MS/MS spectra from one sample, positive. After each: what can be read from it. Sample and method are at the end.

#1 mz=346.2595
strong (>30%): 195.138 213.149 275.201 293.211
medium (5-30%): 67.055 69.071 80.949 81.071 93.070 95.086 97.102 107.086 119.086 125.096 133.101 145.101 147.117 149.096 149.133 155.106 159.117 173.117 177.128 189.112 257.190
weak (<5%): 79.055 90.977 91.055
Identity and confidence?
Likely formula C18H32O5 ([M+NH4]+, ion C18H36NO5+). Class: Fatty Acyls. Elutes at 16.8 min.
Peaks:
  67.055 = C5H7+
  69.071 = C5H9+
  79.055 = C6H7+
  81.071 = C6H9+
  91.055 = C7H7+
  93.070 = C7H9+
  95.086 = C7H11+
  97.102 = C7H13+
  107.086 = C8H11+
  119.086 = C9H11+
  125.096 = C8H13O+
  133.101 = C10H13+
  145.101 = C11H13+
  147.117 = C11H15+
  149.096 = C10H13O+
  149.133 = C11H17+
  155.106 = C9H15O2+
  159.117 = C12H15+
  173.117 = C9H17O3+
  177.128 = C12H17O+
  189.112 = C9H17O4+
  213.149 = C12H21O3+
  257.190 = C18H25O+ (H11NO4 lost)
  275.201 = C18H27O2+ (H9NO3 lost)
  293.211 = C18H29O3+ (2 H2O + NH3 lost)

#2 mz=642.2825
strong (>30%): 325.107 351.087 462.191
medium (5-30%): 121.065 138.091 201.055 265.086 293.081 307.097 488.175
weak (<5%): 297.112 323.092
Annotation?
Ion formula C36H40N3O8+; adduct and structure open. Class: 2-arylbenzofuran flavonoids. Elutes at 18.2 min.
Peaks:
  121.065 = C8H9O+
  138.091 = C8H12NO+
  201.055 = C12H9O3+
  265.086 = C17H13O3+
  293.081 = C18H13O4+
  307.097 = C19H15O4+
  325.107 = C19H17O5+
  351.087 = C20H15O6+
  462.191 = C27H28NO6+

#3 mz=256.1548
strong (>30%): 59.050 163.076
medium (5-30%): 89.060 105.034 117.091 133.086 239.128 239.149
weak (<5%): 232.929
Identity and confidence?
Likely formula C13H18O4 ([M+NH4]+, ion C13H22NO4+). Class: Benzene and substituted derivatives. Elutes at 17.0 min.
Structure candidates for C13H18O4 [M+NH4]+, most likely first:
  1-(2-hydroxypropoxy)propan-2-yl benzoate, CC(O)COCC(C)OC(=O)c1ccccc1 0.13
  1-(1-hydroxypropan-2-yloxy)propan-2-yl benzoate, CC(CO)OCC(C)OC(=O)c1ccccc1 0.10
  2-(2-hydroxypropoxy)propyl benzoate, CC(O)COC(C)COC(=O)c1ccccc1 0.04
  2-(1-hydroxypropan-2-yloxy)propyl benzoate, CC(CO)OC(C)COC(=O)c1ccccc1 0.03
  something else 0.70
Peaks:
  59.050 = C3H7O+
  89.060 = C4H9O2+
  105.034 = C7H5O+
  117.091 = C6H13O2+
  133.086 = C6H13O3+
  163.076 = C10H11O2+ (C3H11NO2 lost)
  239.128 = C13H19O4+ (NH3 lost)

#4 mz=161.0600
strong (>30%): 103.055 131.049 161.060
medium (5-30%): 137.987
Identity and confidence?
Ion formula C10H9O2+; adduct and structure open. Elutes at 17.5 min.
Peaks:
  103.055 = C8H7+ (C2H2O2 lost)
  131.049 = C9H7O+ (CH2O lost)
  161.060 = C10H9O2+ precursor

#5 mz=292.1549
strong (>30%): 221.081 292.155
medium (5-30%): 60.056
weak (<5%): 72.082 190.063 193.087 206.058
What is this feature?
Ion formula C16H22NO4+; adduct and structure open. Class: Cinnamic acids and derivatives. Elutes at 16.7 min.
Peaks:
  221.081 = C12H13O4+ (C4H9N lost)
  292.155 = C16H22NO4+ precursor

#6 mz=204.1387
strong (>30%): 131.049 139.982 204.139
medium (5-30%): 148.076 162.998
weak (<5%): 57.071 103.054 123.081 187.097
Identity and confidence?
Likely formula C13H17NO ([M+H]+, ion C13H18NO+). Elutes at 18.9 min.
Structure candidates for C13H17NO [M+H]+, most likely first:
  CC(C)CNC(=O)C=Cc1ccccc1 0.22
  N-butan-2-yl-3-phenylprop-2-enamide, CCC(C)NC(=O)C=Cc1ccccc1 0.05
  N-butyl-3-phenylprop-2-enamide, CCCCNC(=O)C=Cc1ccccc1 0.03
  something else 0.70
Peaks:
  57.071 = C4H9+
  131.049 = C9H7O+ (C4H11N lost)
  148.076 = C9H10NO+ (C4H8 lost)
  204.139 = C13H18NO+ precursor

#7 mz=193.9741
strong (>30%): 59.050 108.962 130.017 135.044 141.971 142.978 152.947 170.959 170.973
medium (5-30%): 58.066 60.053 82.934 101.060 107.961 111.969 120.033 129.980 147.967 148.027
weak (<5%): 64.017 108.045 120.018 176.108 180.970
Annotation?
No confident match or formula. Elutes at 18.8 min.

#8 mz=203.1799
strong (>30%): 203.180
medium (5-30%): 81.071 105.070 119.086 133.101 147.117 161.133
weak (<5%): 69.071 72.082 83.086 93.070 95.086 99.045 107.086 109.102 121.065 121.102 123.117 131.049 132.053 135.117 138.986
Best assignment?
Ion formula C15H23+; adduct and structure open. Elutes at 17.1 min.
Peaks:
  69.071 = C5H9+
  81.071 = C6H9+
  83.086 = C6H11+
  93.070 = C7H9+
  95.086 = C7H11+
  105.070 = C8H9+ (C7H14 lost)
  107.086 = C8H11+ (C7H12 lost)
  109.102 = C8H13+ (C7H10 lost)
  119.086 = C9H11+ (C6H12 lost)
  121.102 = C9H13+ (C6H10 lost)
  133.101 = C10H13+ (C5H10 lost)
  147.117 = C11H15+ (C4H8 lost)
  161.133 = C12H17+ (C3H6 lost)
  203.180 = C15H23+ precursor

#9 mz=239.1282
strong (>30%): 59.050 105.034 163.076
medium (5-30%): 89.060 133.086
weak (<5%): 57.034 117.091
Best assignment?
Likely formula C13H18O4 ([M+H]+, ion C13H19O4+). Elutes at 17.3 min.
Structure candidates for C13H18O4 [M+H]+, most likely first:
  2-[2-(2-methoxyethoxy)ethoxy]-1-phenylethanone, COCCOCCOCC(=O)c1ccccc1 0.14
  1-(2-hydroxypropoxy)propan-2-yl benzoate, CC(O)COCC(C)OC(=O)c1ccccc1 0.09
  something else 0.77
Peaks:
  59.050 = C3H7O+
  89.060 = C4H9O2+
  105.034 = C7H5O+
  117.091 = C6H13O2+
  133.086 = C6H13O3+
  163.076 = C10H11O2+ (C3H8O2 lost)

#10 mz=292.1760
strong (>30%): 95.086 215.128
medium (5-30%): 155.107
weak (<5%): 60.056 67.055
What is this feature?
Likely formula C13H22O6 ([M+NH4]+, ion C13H26NO6+). Class: Carboxylic acids and derivatives. Elutes at 18.1 min.
Peaks:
  95.086 = C7H11+
  155.107 = C9H15O2+
  215.128 = C11H19O4+ (C2H7NO2 lost)

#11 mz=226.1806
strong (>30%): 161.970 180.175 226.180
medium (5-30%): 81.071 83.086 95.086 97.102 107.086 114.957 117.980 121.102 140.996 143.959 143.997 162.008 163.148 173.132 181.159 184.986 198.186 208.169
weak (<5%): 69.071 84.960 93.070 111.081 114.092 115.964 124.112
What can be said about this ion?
Ion formula C13H24NO2+; adduct and structure open. Elutes at 17.7 min.
Structure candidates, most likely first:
  13-amino-13-oxotridecanoic acid, NC(=O)CCCCCCCCCCCC(=O)O as [M+H-H2O]+ (in silico) 0.09
  azacyclotetradecane-2,14-dione, O=C1CCCCCCCCCCCC(=O)N1 as [M+H]+ 0.05
  something else 0.86
Peaks:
  69.071 = C5H9+
  81.071 = C6H9+
  83.086 = C6H11+
  93.070 = C7H9+
  95.086 = C7H11+
  97.102 = C7H13+
  107.086 = C8H11+
  111.081 = C7H11O+
  114.092 = C6H12NO+
  121.102 = C9H13+
  124.112 = C8H14N+
  163.148 = C12H19+ (CH5NO2 lost)
  173.132 = C13H17+ (2 H2O + NH3 lost)
  180.175 = C12H22N+ (CH2O2 lost)
  181.159 = C12H21O+ (CH3NO lost)
  198.186 = C12H24NO+ (CO lost)
  208.169 = C13H22NO+ (H2O lost)
  226.180 = C13H24NO2+ precursor

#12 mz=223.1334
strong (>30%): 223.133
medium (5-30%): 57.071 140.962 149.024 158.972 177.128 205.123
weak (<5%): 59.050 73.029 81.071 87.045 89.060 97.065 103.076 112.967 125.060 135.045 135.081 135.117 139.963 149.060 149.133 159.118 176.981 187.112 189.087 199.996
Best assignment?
Likely formula C13H18O3 ([M+H]+, ion C13H19O3+). Elutes at 18.6 min.
Peaks:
  57.071 = C4H9+
  59.050 = C3H7O+
  73.029 = C3H5O2+
  81.071 = C6H9+
  97.065 = C6H9O+
  103.076 = C5H11O2+
  125.060 = C7H9O2+ (C6H10O lost)
  135.045 = C8H7O2+ (C5H12O lost)
  135.117 = C10H15+ (C3H4O3 lost)
  149.060 = C9H9O2+ (C4H10O lost)
  149.133 = C11H17+ (C2H2O3 lost)
  159.118 = C12H15+ (CH2O2 + H2O lost)
  177.128 = C12H17O+ (CH2O2 lost)
  187.112 = C13H15O+ (2 H2O lost)
  205.123 = C13H17O2+ (H2O lost)
  223.133 = C13H19O3+ precursor

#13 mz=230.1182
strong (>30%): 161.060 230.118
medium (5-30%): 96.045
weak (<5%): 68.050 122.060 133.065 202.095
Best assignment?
Likely formula C14H15NO2 ([M+H]+, ion C14H16NO2+). Class: Cinnamic acids and derivatives. Elutes at 18.5 min.
Structure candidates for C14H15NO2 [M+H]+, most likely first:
  COc1ccc(C=CC(=O)N2CC=CC2)cc1 (in silico) 0.10
  something else 0.90
Peaks:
  68.050 = C4H6N+
  96.045 = C5H6NO+
  122.060 = C7H8NO+
  161.060 = C10H9O2+ (C4H7N lost)
  230.118 = C14H16NO2+ precursor

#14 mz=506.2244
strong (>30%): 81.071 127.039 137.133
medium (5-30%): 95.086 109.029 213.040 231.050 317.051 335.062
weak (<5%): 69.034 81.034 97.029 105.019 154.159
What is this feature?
Likely formula C22H32O12 ([M+NH4]+, ion C22H36NO12+). Class: Saccharolipids. Elutes at 18.6 min.
Peaks:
  81.071 = C6H9+
  95.086 = C7H11+
  105.019 = C3H5O4+
  109.029 = C6H5O2+
  127.039 = C6H7O3+
  137.133 = C10H17+
  213.040 = C9H9O6+
  231.050 = C9H11O7+
  317.051 = C12H13O10+
  335.062 = C12H15O11+

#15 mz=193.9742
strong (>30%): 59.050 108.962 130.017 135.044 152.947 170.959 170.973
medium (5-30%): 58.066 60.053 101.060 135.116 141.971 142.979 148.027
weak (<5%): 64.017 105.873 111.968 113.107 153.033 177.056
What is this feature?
Unassigned. Elutes at 18.6 min.

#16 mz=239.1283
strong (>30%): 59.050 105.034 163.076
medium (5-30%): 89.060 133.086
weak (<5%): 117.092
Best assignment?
Likely formula C13H18O4 ([M+H]+, ion C13H19O4+). Elutes at 17.8 min.
Structure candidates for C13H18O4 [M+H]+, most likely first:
  2-[2-(2-methoxyethoxy)ethoxy]-1-phenylethanone, COCCOCCOCC(=O)c1ccccc1 0.14
  1-(2-hydroxypropoxy)propan-2-yl benzoate, CC(O)COCC(C)OC(=O)c1ccccc1 0.09
  something else 0.77
Peaks:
  59.050 = C3H7O+
  89.060 = C4H9O2+
  105.034 = C7H5O+
  117.092 = C6H13O2+
  133.086 = C6H13O3+
  163.076 = C10H11O2+ (C3H8O2 lost)

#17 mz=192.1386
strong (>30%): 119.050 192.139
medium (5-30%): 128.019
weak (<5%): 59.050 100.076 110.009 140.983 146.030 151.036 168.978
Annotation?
Ion formula C12H18NO+; adduct and structure open. Class: Benzene and substituted derivatives. Elutes at 17.5 min.
Peaks:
  100.076 = C5H10NO+ (C7H8 lost)
  119.050 = C8H7O+ (C4H11N lost)
  192.139 = C12H18NO+ precursor

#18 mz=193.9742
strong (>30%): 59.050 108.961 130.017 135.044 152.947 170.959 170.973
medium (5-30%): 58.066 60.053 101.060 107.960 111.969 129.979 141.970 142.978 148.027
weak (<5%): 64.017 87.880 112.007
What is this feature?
No annotation. Elutes at 18.9 min.

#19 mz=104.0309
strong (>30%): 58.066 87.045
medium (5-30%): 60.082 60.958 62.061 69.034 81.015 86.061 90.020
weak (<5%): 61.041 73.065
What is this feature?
Unassigned. Elutes at 16.8 min.

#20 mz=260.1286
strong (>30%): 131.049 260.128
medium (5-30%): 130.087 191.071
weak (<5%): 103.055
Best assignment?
Ion formula C15H18NO3+; adduct and structure open. Elutes at 16.7 min.
Peaks:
  130.087 = C6H12NO2+
  131.049 = C9H7O+
  191.071 = C11H11O3+ (C4H7N lost)
  260.128 = C15H18NO3+ precursor

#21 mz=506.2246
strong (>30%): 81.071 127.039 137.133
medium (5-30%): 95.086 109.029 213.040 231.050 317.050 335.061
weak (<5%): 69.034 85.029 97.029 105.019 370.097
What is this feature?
Likely formula C22H32O12 ([M+NH4]+, ion C22H36NO12+). Class: Saccharolipids. Elutes at 17.8 min.
Peaks:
  81.071 = C6H9+
  95.086 = C7H11+
  109.029 = C6H5O2+
  127.039 = C6H7O3+
  137.133 = C10H17+
  213.040 = C9H9O6+
  231.050 = C9H11O7+
  317.050 = C12H13O10+
  335.061 = C12H15O11+

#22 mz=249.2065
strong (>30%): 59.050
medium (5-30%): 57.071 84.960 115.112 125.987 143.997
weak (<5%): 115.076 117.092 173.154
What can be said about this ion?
Ion formula C13H29O4+; adduct and structure open. Class: Organooxygen compounds. Elutes at 18.2 min.
Peaks:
  57.071 = C4H9+
  59.050 = C3H7O+
  115.112 = C7H15O+
  173.154 = C10H21O2+ (C3H8O2 lost)

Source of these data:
Organism: Piper sarmentosum
Mass spectrometer: Q Exactive
Material: stem
Title: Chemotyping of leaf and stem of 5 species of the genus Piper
